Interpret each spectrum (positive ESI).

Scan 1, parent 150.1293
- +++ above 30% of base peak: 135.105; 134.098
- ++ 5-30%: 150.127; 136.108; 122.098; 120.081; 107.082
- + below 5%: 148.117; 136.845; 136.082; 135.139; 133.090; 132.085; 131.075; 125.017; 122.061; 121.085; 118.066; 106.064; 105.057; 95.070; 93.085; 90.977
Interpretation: Ion formula C10H16N+; adduct and structure open. Confidence 1.00. Retention time: 6.0 min.

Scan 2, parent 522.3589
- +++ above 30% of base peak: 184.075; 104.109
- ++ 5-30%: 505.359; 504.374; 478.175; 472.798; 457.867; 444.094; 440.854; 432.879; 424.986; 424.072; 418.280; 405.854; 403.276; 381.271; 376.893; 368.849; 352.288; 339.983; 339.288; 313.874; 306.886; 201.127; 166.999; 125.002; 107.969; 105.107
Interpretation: Ion formula C26H53NO7P+; adduct and structure open. Confidence 0.92. Retention time: 6.5 min.

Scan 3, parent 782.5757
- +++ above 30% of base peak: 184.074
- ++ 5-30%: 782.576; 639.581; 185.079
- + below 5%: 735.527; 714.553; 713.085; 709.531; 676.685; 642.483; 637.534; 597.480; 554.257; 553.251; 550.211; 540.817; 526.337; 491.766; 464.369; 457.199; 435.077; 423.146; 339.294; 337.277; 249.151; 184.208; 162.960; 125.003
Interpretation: C44H81NO8P+; most likely C44H80NO8P as [M+H]+. No structure assigned. Confidence 0.93. Retention time: 7.9 min.

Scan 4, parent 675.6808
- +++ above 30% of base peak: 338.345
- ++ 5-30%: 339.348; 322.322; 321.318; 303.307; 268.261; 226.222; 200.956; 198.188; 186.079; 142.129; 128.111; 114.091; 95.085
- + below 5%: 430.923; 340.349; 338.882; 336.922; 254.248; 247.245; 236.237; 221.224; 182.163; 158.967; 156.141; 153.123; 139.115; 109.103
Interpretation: Ion formula C44H87N2O2+; adduct and structure open. Confidence 0.99. Retention time: 9.1 min.

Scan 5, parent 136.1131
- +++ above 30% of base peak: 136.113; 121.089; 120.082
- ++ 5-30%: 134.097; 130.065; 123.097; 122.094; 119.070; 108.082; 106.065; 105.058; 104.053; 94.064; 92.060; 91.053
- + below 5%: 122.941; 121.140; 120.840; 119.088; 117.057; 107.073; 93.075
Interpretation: Ion formula C9H14N+; adduct and structure open. Confidence 1.00. Retention time: 10.1 min.

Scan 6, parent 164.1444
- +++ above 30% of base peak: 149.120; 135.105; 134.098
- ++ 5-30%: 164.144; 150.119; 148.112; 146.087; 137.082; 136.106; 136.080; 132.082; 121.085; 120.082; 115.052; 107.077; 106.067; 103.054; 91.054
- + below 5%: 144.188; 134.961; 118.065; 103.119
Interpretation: C11H18N+; most likely C11H17N as [M+H]+. No structure assigned. Likely class: Pyridines and derivatives. Confidence 0.98. Retention time: 10.5 min.

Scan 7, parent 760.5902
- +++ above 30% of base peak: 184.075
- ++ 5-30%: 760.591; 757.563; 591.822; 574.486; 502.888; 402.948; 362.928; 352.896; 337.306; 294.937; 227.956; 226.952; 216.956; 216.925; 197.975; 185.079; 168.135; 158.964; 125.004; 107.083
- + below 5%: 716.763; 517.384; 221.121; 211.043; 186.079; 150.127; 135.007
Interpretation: [M+H]+ of PC 34:1, C42H82NO8P. Confidence 1.00. Retention time: 10.9 min.

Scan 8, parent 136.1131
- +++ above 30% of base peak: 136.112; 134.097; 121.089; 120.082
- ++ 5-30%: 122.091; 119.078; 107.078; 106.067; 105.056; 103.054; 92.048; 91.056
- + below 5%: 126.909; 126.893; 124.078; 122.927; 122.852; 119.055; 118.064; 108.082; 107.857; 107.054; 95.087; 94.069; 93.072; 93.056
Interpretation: Ion formula C9H14N+; adduct and structure open. Confidence 1.00. Retention time: 11.2 min.

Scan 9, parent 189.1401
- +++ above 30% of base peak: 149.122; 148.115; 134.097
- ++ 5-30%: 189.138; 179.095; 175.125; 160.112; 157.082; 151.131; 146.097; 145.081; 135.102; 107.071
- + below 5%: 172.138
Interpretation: Ion formula C12H17N2+; adduct and structure open. Confidence 0.99. Retention time: 11.7 min.

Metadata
Sample origin: Homo sapiens
Mass spectrometer: maXis
Material: sputum
Method: Bruker maXis qTOF, positive mode, LC-MS/MS
Extract: ethyl acetate then methanol
Clinical group: cystic fibrosis
Project: CF Sputum Samples Exacerbation Longitudinal
Keywords: cystic fibrosis, sputum
